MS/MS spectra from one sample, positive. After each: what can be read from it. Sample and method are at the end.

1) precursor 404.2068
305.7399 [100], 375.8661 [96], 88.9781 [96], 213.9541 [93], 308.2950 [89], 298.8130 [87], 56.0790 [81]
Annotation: Not annotated. RT = 3.5 min Energy setting: 23.

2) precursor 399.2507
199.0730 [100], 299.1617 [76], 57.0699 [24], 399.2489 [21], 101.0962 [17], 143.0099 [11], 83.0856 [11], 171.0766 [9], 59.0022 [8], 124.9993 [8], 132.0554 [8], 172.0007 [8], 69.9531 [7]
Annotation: Level 2: Tri(butoxyethyl)phosphate | C18H39O7P | [M+H]+ | CCCCOCCOP(=O)(OCCOCCCC)OCCOCCCC A positional isomer or stereoisomer could give the same spectrum. Class: Organic acids and derivatives / Organic phosphoric acids and derivatives. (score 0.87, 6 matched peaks). RT = 3.6 min Energy setting: 23.
Fragment ions: 57.0699: C4H9+ (*CCCC); 83.0856: C6H11+; 101.0962: C6H13O+ (*CCOCCCC); 124.9993: C2H6O4P+; 143.0099: C2H8O5P+; 199.0730: C6H16O5P+; 299.1617: C12H28O6P+ (*OP(=O)(OCCOCCCC)OCCOCCCC); 399.2489: C18H40O7P+ (precursor)

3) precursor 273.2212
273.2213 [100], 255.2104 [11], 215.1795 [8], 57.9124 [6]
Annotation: Ion formula C19H29O+; adduct and structure open. Estimated probability 0.97. RT = 3.7 min Energy setting: 23.
Fragment ions: 215.1795: C16H23+ (C3H6O lost); 255.2104: C19H27+ (H2O lost); 273.2213: C19H29O+ (precursor)

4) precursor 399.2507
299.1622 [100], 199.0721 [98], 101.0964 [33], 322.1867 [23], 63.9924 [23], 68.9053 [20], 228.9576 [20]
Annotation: Best structure, with high confidence: Tri(butoxyethyl)phosphate, CCCCOCCOP(=O)(OCCOCCCC)OCCOCCCC (C18H39O7P, [M+H]+). Class: Organic phosphoric acids and derivatives. Estimated probability 0.91. RT = 3.7 min Energy setting: 23.
Fragment ions: 101.0964: C6H13O+ (*CCOCCCC); 199.0721: C6H16O5P+; 299.1622: C12H28O6P+ (*OP(=O)(OCCOCCCC)OCCOCCCC)
Structure candidates for C18H39O7P [M+H]+, most likely first: Tri(butoxyethyl)phosphate, CCCCOCCOP(=O)(OCCOCCCC)OCCOCCCC 0.91; other 0.09

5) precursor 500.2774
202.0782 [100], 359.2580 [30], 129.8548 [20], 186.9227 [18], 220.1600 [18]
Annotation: lysophosphatidylethanolamine; LPE 20:5; C25H42NO7P; [M+H]+. RT = 3.9 min Energy setting: 23.
Fragment ions: 359.2580: C23H35O3+

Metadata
Organism: Homo sapiens
Instrument: Thermo Orbitrap Exploris 240
Study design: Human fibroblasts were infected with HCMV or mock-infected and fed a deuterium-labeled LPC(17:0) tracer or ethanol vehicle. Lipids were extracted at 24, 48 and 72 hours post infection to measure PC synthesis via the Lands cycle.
Sample metadata: treatment: mock infection; material: cultured fibroblast cells; strain: HFF-hTERT fibroblasts; time: 48 hours post infection; infection status: Uninfected
Study: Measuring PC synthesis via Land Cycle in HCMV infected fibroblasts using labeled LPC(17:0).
